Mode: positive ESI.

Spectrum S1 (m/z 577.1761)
489.1593 3
490.1679 11 C34H22N2O2+•
506.1635 4
517.1547 8 C35H21N2O3+ (C2H4O2 lost)
518.1627 12 C35H22N2O3+•
533.1498 5 C35H21N2O4+ (C2H4O lost)
534.1577 100 C35H22N2O4+•
545.1493 8 C36H21N2O4+ (CH4O lost)
546.1575 17 C36H22N2O4+•
549.1809 62 C36H25N2O4+ (CO lost)
577.1759 61 precursor
Composition C37H25N2O5+; not identified further. Another ion of the same compound would help confirm this. Confidence 0.92. RT 4.4 min.

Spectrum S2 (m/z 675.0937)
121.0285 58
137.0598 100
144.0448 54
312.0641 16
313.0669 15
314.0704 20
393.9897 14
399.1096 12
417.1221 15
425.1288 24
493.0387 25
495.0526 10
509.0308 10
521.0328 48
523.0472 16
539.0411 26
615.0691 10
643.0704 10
Unassigned. RT 4.4 min.

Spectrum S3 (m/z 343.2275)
81.0701 35 C6H9+
91.0543 36 C7H7+
93.0700 100 C7H9+
95.0492 72 C6H7O+
95.0857 48 C7H11+
105.0700 58 C8H9+
107.0857 49 C8H11+
119.0856 57 C9H11+
121.1013 46 C9H13+
131.0853 46 C10H11+
133.1012 53 C10H13+
145.1013 62 C11H13+
157.1014 55 C12H13+
159.1170 54 C12H15+
161.0964 37 C11H13O+
169.1013 38 C13H13+
171.1171 35 C13H15+
173.1325 36 C13H17+
Composition C22H31O3+; not identified further. Confidence 1.00. RT 4.5 min.

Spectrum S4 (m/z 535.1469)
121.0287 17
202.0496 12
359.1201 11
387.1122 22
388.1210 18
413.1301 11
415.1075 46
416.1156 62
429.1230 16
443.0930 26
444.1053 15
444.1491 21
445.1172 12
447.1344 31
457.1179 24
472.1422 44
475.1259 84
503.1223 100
Unknown. RT 4.6 min.

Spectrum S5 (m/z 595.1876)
121.0285 9 C7H5O2+
234.0917 57 C16H12NO+
274.0879 12
318.0776 14
361.1318 8
385.1347 10 C27H17N2O+
413.1284 9 C28H17N2O2+
417.1238 26 C27H17N2O3+
479.1738 8
490.1669 10 C31H24NO5+
491.1761 11 C34H23N2O2+
507.1707 27 C34H23N2O3+ (C3H4O3 lost)
517.1544 58 C35H21N2O3+ (C2H6O3 lost)
535.1655 81 C35H23N2O4+ (C2H4O2 lost)
545.1516 20 C36H21N2O4+ (CH6O2 lost)
563.1608 100 C36H23N2O5+ (CH4O lost)
577.1769 9 C37H25N2O5+ (H2O lost)
595.1866 34 precursor
C37H27N2O6+; most likely C37H26N2O6 as [M+H]+. No structure assigned. Confidence 0.90. RT 4.6 min.

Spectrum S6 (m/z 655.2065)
121.0288 14 C7H5O2+
137.0598 60 C8H9O2+
357.1266 22
417.1199 14 C24H19NO6+•
429.1233 12 C28H17N2O3+
445.1172 17 C25H19NO7+•
472.1062 13 C29H16N2O5+•
475.1441 39 C33H19N2O2+
476.1511 25 C30H22NO5+
477.1503 13
503.1401 48 C34H19N2O3+
531.1345 62
532.1417 13 C35H20N2O4+•
535.1669 14 C35H23N2O4+
563.1606 59 C36H23N2O5+ (C3H8O3 lost)
591.1585 33
612.0681 22
623.1819 100 C38H27N2O7+ (CH4O lost)
C39H31N2O8+; most likely C39H30N2O8 as [M+H]+. No structure assigned. Confidence 0.95. RT 4.6 min.

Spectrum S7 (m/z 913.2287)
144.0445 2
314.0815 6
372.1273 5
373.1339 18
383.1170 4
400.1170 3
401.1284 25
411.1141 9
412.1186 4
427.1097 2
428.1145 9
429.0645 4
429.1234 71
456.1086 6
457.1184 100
Not annotated. RT 4.6 min.

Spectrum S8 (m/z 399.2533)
95.0492 7 C6H7O+
109.1013 100 C8H13+
119.0857 7 C9H11+
127.1117 3
131.0858 4 C10H11+
135.0805 4 C9H11O+
137.0966 3
145.1012 4
147.0806 7 C10H11O+
159.0805 6 C11H11O+
173.0963 12 C12H13O+
173.1330 3
179.1069 4 C11H15O2+
183.1169 4
201.1275 11 C14H17O+
211.1121 8 C15H15O+
229.1225 9 C15H17O2+
381.2431 6 C25H33O3+ (H2O lost)
Composition C25H35O4+; not identified further. Likely class: Prenol lipids. Confidence 0.97. RT 4.7 min.

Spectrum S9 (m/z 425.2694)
81.0702 7 C6H9+
90.9768 7
95.0492 15 C6H7O+
105.0700 15 C8H9+
107.0854 5 C8H11+
109.1013 100 C8H13+
119.0857 13 C9H11+
135.0805 13 C9H11O+
137.0963 6 C9H13O+
143.0855 6 C11H11+
145.1015 10 C11H13+
157.1013 7 C12H13+
159.0807 14 C11H11O+
179.1065 5 C11H15O2+
209.1320 5 C16H17+
220.9353 5
227.1434 6 C16H19O+
407.2576 15 C27H35O3+ (H2O lost)
Composition C27H37O4+; not identified further. Likely class: Prenol lipids. Confidence 1.00. RT 4.9 min.

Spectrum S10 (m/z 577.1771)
93.0706 3
133.0649 32 C9H9O+
163.0754 4 C10H11O2+
295.1338 5 C19H19O3+
313.8568 4
490.1665 11
517.1542 10 C22H29O14+ (C2H4O2 lost)
518.1632 11 C22H30O14+•
534.1576 100 C22H30O15+•
545.1524 10 C23H29O15+ (CH4O lost)
546.1574 14 C23H30O15+•
549.1819 60 C23H33O15+ (CO lost)
577.1764 67 precursor
Formula only (level 4): C24H32O16, [M+H]+. RT 5.1 min.

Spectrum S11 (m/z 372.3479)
81.0701 70 C6H9+
83.0856 93 C6H11+
85.1013 22 C6H13+
95.0857 87 C7H11+
97.1013 100 C7H13+
109.1015 50 C8H13+
111.1169 63 C8H15+
121.1012 32 C9H13+
123.1170 24 C9H15+
147.1169 22 C11H15+
149.1326 24 C11H17+
161.1327 27 C12H17+
175.1480 22 C13H19+
301.2897 44 C22H37+ (H9NO3 lost)
319.2994 73 C22H39O+ (2 H2O + NH3 lost)
336.3263 36 C22H42NO+ (2 H2O lost)
354.3007 33
354.3383 31
Composition C22H46NO3+; not identified further. Confidence 1.00. RT 5.1 min.

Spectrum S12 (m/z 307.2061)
93.0699 36 C7H9+
95.0493 49 C6H7O+
105.0700 40 C8H9+
119.0857 49 C9H11+
131.0858 32 C10H11+
133.1014 45 C10H13+
143.0857 34 C11H11+
145.1013 37 C11H13+
157.1014 40 C12H13+
159.1172 28 C12H15+
169.1013 33 C13H13+
171.1168 31 C13H15+
183.1171 100 C14H15+
197.1330 41 C15H17+
198.1403 33 C15H18+•
209.1323 29 C16H17+ (C6H10O lost)
221.1322 28 C17H17+ (C5H10O lost)
307.2065 61 precursor
Best ion formula, uncertain: C22H27O+. Confidence 0.81. RT 5.2 min.

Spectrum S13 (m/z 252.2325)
80.9480 15
81.0701 42 C6H9+
83.0858 21 C6H11+
93.0699 6 C7H9+
95.0856 44 C7H11+
97.1014 21 C7H13+
98.0599 6 C5H8NO+
109.1014 25 C8H13+
123.1167 14 C9H15+
126.0913 8 C7H12NO+
133.1011 4 C10H13+
135.1167 6 C10H15+
137.1325 8 C10H17+
140.1071 5 C8H14NO+
193.1955 7 C14H25+ (C2H5NO lost)
217.1953 6 C16H25+ (H2O + NH3 lost)
235.2062 9 C16H27O+ (NH3 lost)
252.2323 100 precursor
Composition C16H30NO+; not identified further. Confidence 1.00. RT 5.5 min.

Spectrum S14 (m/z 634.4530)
85.1014 12 C6H13+
87.0442 14 C4H7O2+
89.0599 100 C4H9O2+
91.0545 6 C7H7+
121.0650 37 C8H9O+
133.0861 74 C6H13O3+
135.0803 6 C9H11O+
147.0803 19 C10H11O+
149.0961 19 C10H13O+
165.0911 17 C10H13O2+
177.1124 32 C8H17O4+
177.1257 7
206.8428 6
226.9525 7
247.2059 28 C17H27O+
291.2319 36 C19H31O2+
417.4988 6
617.4301 17
Level 3: C33H60O10 | [M+NH4]+ | Nonoxynol-9 or isomer | CCCCCCCCCc1ccc(OCCOCCOCCOCCOCCOCCOCCOCCOCCO)cc1. Class: Phenol ethers. RT 5.6 min.

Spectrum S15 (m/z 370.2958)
85.1014 26 C6H13+
89.0599 33
93.0700 9 C7H9+
95.0495 4 C6H7O+
121.0650 78 C8H9O+
133.0861 20
139.0756 8 C8H11O2+
147.0807 4 C10H11O+
165.0913 59 C10H13O2+
209.1172 4
227.1282 100 C12H19O4+
C21H40NO4+; most likely C21H36O4 as [M+NH4]+. No structure assigned. Likely class: Phenol ethers. Confidence 0.99. RT 5.6 min.
Ranked candidates for C21H36O4 [M+NH4]+: CCCCCCC(C)(C)c1ccc(OCCOCCOCCO)cc1 0.29; other 0.71

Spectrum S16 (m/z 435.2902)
93.0701 26 C7H9+
105.0699 29 C8H9+
107.0856 18 C8H11+
109.0650 100 C7H9O+
119.0857 37 C9H11+
121.1014 18 C9H13+
131.0858 20 C10H11+
133.1013 43 C10H13+
135.0806 19 C9H11O+
145.1014 35 C11H13+
157.1015 42 C12H13+
159.1171 21 C12H15+
171.1170 37 C13H15+
173.1326 23 C13H17+
185.1326 32 C14H17+
197.1326 17 C15H17+
209.1327 20 C16H17+
435.2893 25 precursor
Composition C29H39O3+; not identified further. Confidence 0.93. RT 5.6 min.

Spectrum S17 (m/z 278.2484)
81.0702 83 C6H9+
93.0700 33 C7H9+
95.0857 100 C7H11+
107.0857 34 C8H11+
109.1013 69 C8H13+
121.1013 40 C9H13+
123.1169 44 C9H15+
133.1015 17 C10H13+
135.1170 34 C10H15+
137.1326 20 C10H17+
147.1169 19 C11H15+
149.1327 28 C11H17+
163.1485 27 C12H19+
173.1328 23
177.1638 19 C13H21+
243.2111 61 C18H27+ (H2O + NH3 lost)
261.2217 95 C18H29O+ (NH3 lost)
278.2484 54 precursor
Composition C18H32NO+; not identified further. Confidence 0.96. RT 5.7 min.

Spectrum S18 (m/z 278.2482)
81.0701 94 C6H9+
93.0700 26 C7H9+
95.0856 91 C7H11+
107.0857 28 C8H11+
109.1012 58 C8H13+
121.1012 40 C9H13+
123.1169 37 C9H15+
135.1170 31 C10H15+
137.1327 20 C10H17+
145.1015 17 C11H13+
149.1328 24 C11H17+
161.1325 18 C12H17+
163.1483 26 C12H19+
173.1328 22
177.1639 18 C13H21+
243.2111 50 C18H27+ (H2O + NH3 lost)
261.2216 100 C18H29O+ (NH3 lost)
278.2482 61 precursor
Composition C18H32NO+; not identified further. Confidence 0.96. RT 5.7 min.

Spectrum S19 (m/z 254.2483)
81.0703 17 C6H9+
82.9453 15
83.0857 28 C6H11+
95.0858 15 C7H11+
97.0653 10 C6H9O+
97.1014 27 C7H13+
111.0802 8 C7H11O+
125.1325 9 C9H17+
128.1073 9 C7H14NO+
135.1173 11 C10H15+
149.1327 11
212.2373 32 C14H30N+ (C2H2O lost)
219.2110 33 C16H27+ (H2O + NH3 lost)
237.2220 8 C16H29O+ (NH3 lost)
254.2479 100 precursor
Composition C16H32NO+; not identified further. Confidence 0.99. RT 5.9 min.

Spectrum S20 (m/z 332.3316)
87.8646 2
88.9172 2
88.9845 2
91.0544 40 C7H7+
105.0333 5
149.0598 39
192.7945 2
195.9703 5
240.2689 22 C16H34N+ (C7H8 lost)
332.3313 100 precursor
Composition C23H42N+; not identified further. Likely class: Benzene and substituted derivatives. Confidence 1.00. RT 5.9 min.

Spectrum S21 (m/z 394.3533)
85.1014 16 C6H13+
89.0598 74
99.1168 2
107.0699 4 C4H11O3+
133.0860 43
151.0964 6 C6H15O4+
177.1120 10
195.1229 100 C8H19O5+
377.3273 11 C21H45O5+ (NH3 lost)
C21H48NO5+; most likely C21H44O5 as [M+NH4]+. No structure assigned. Likely class: Organooxygen compounds. Confidence 0.97. RT 6.0 min.
Ranked candidates for C21H44O5 [M+NH4]+: 2-[2-[2-(2-tridecoxyethoxy)ethoxy]ethoxy]ethanol, CCCCCCCCCCCCCOCCOCCOCCOCCO 0.13; 2-[2-[2-(2-tridecan-7-yloxyethoxy)ethoxy]ethoxy]ethanol, CCCCCCC(CCCCCC)OCCOCCOCCOCCO 0.06; CCCCCCCCCCCC(C)OCCOCCOCCOCCO (in silico) 0.04; other 0.77

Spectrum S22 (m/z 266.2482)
81.0701 39 C6H9+
83.0858 24 C6H11+
85.1013 5 C6H13+
95.0856 40 C7H11+
97.1015 22 C7H13+
98.0604 10 C5H8NO+
109.1014 32 C8H13+
111.1172 8 C8H15+
112.0760 6 C6H10NO+
121.1010 5 C9H13+
123.1170 12 C9H15+
126.0915 10 C7H12NO+
133.1013 6 C10H13+
137.1326 5 C10H17+
161.1331 5
231.2112 10 C17H27+ (H2O + NH3 lost)
249.2216 12 C17H29O+ (NH3 lost)
266.2483 100 precursor
Composition C17H32NO+; not identified further. Confidence 0.99. RT 6.0 min.

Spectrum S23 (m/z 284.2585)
81.0701 60 C6H9+
83.0857 45 C6H11+
87.9771 11
93.0699 11 C7H9+
95.0857 77 C7H11+
97.1013 27 C7H13+
98.0602 16 C5H8NO+
109.1014 46 C8H13+
111.1171 7 C8H15+
112.0756 7 C6H10NO+
121.1012 11 C9H13+
123.1171 24 C9H15+
126.0916 12 C7H12NO+
137.1326 12 C10H17+
231.2108 9 C17H27+ (2 H2O + NH3 lost)
243.2518 35
249.2223 20 C17H29O+ (H2O + NH3 lost)
266.2481 100 C17H32NO+ (H2O lost)
Composition C17H34NO2+; not identified further. Confidence 0.99. RT 6.0 min.

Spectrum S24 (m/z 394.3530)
85.1013 15 C6H13+
89.0599 70
92.0145 3
107.0705 7 C4H11O3+
133.0861 45
151.0966 7 C6H15O4+
177.1125 12
189.9370 3
195.1229 100 C8H19O5+
268.0835 3
347.2045 4
357.3279 3
377.3257 11 C21H45O5+ (NH3 lost)
C21H48NO5+; most likely C21H44O5 as [M+NH4]+. No structure assigned. Likely class: Organooxygen compounds. Confidence 0.97. RT 6.0 min.
Ranked candidates for C21H44O5 [M+NH4]+: 2-[2-[2-(2-tridecoxyethoxy)ethoxy]ethoxy]ethanol, CCCCCCCCCCCCCOCCOCCOCCOCCO 0.13; 2-[2-[2-(2-tridecan-7-yloxyethoxy)ethoxy]ethoxy]ethanol, CCCCCCC(CCCCCC)OCCOCCOCCOCCO 0.06; CCCCCCCCCCCC(C)OCCOCCOCCOCCO (in silico) 0.04; other 0.77

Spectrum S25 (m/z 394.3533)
85.1013 13 C6H13+
89.0599 84
107.0706 8 C4H11O3+
133.0860 45
151.0968 7 C6H15O4+
177.1127 7
195.1229 100 C8H19O5+
377.3262 8 C21H45O5+ (NH3 lost)
C21H48NO5+; most likely C21H44O5 as [M+NH4]+. No structure assigned. Likely class: Organooxygen compounds. Confidence 0.97. RT 6.1 min.
Ranked candidates for C21H44O5 [M+NH4]+: 2-[2-[2-(2-tridecoxyethoxy)ethoxy]ethoxy]ethanol, CCCCCCCCCCCCCOCCOCCOCCOCCO 0.13; 2-[2-[2-(2-tridecan-7-yloxyethoxy)ethoxy]ethoxy]ethanol, CCCCCCC(CCCCCC)OCCOCCOCCOCCO 0.06; CCCCCCCCCCCC(C)OCCOCCOCCOCCO (in silico) 0.04; other 0.77

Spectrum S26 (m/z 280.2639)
81.0701 96 C6H9+
83.0857 51 C6H11+
93.0701 23 C7H9+
95.0856 100 C7H11+
97.1014 47 C7H13+
107.0856 22 C8H11+
109.1013 75 C8H13+
114.0914 21 C6H12NO+
119.0860 23 C9H11+
121.1013 32 C9H13+
123.1168 42 C9H15+
133.1012 36 C10H13+
135.1171 22 C10H15+
147.1169 32 C11H15+
161.1327 25
245.2266 77 C18H29+ (H2O + NH3 lost)
263.2373 97 C18H31O+ (NH3 lost)
280.2637 78 precursor
Composition C18H34NO+; not identified further. Likely class: Fatty Acyls. Confidence 0.99. RT 6.3 min.

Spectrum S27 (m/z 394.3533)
85.1013 14 C6H13+
89.0599 86
107.0703 9 C4H11O3+
133.0860 57
151.0965 9 C6H15O4+
177.1124 10
195.1228 100 C8H19O5+
258.2703 3
377.3268 9 C21H45O5+ (NH3 lost)
C21H48NO5+; most likely C21H44O5 as [M+NH4]+. No structure assigned. Likely class: Organooxygen compounds. Confidence 0.98. RT 6.3 min.
Ranked candidates for C21H44O5 [M+NH4]+: 2-[2-[2-(2-tridecoxyethoxy)ethoxy]ethoxy]ethanol, CCCCCCCCCCCCCOCCOCCOCCOCCO 0.13; 2-[2-[2-(2-tridecan-7-yloxyethoxy)ethoxy]ethoxy]ethanol, CCCCCCC(CCCCCC)OCCOCCOCCOCCO 0.06; CCCCCCCCCCCC(C)OCCOCCOCCOCCO (in silico) 0.04; other 0.77

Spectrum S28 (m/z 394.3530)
76.9019 3
85.1014 12 C6H13+
89.0599 100
91.9055 6
107.0704 9 C4H11O3+
110.0017 3
133.0861 49
133.1381 3
151.0968 9 C6H15O4+
177.1122 11
195.1228 70 C8H19O5+
216.2314 3
251.0474 10
267.2411 3
368.6678 4
377.3260 32 C21H45O5+ (NH3 lost)
C21H48NO5+; most likely C21H44O5 as [M+NH4]+. No structure assigned. Likely class: Organooxygen compounds. Confidence 0.95. RT 6.4 min.
Ranked candidates for C21H44O5 [M+NH4]+: 2-[2-[2-(2-tridecoxyethoxy)ethoxy]ethoxy]ethanol, CCCCCCCCCCCCCOCCOCCOCCOCCO 0.13; 2-[2-[2-(2-tridecan-7-yloxyethoxy)ethoxy]ethoxy]ethanol, CCCCCCC(CCCCCC)OCCOCCOCCOCCO 0.06; CCCCCCCCCCCC(C)OCCOCCOCCOCCO (in silico) 0.04; other 0.77

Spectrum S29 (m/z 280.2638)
81.0701 23 C6H9+
81.9962 5
83.0857 14 C6H11+
90.9772 7
91.9057 5
95.0856 30 C7H11+
97.1013 13 C7H13+
98.0602 5 C5H8NO+
107.0854 5 C8H11+
109.1012 18 C8H13+
123.1169 11 C9H15+
123.8864 4
188.0433 4
221.2265 6 C16H29+ (C2H5NO lost)
245.2264 8 C18H29+ (H2O + NH3 lost)
263.2363 13 C18H31O+ (NH3 lost)
280.2639 100 precursor
Composition C18H34NO+; not identified further. Confidence 1.00. RT 6.5 min.

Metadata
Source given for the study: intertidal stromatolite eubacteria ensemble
Mass spectrometer: Q Exactive
Preparation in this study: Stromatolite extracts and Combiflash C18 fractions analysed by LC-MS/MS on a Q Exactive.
Setting: intertidal pool
Study: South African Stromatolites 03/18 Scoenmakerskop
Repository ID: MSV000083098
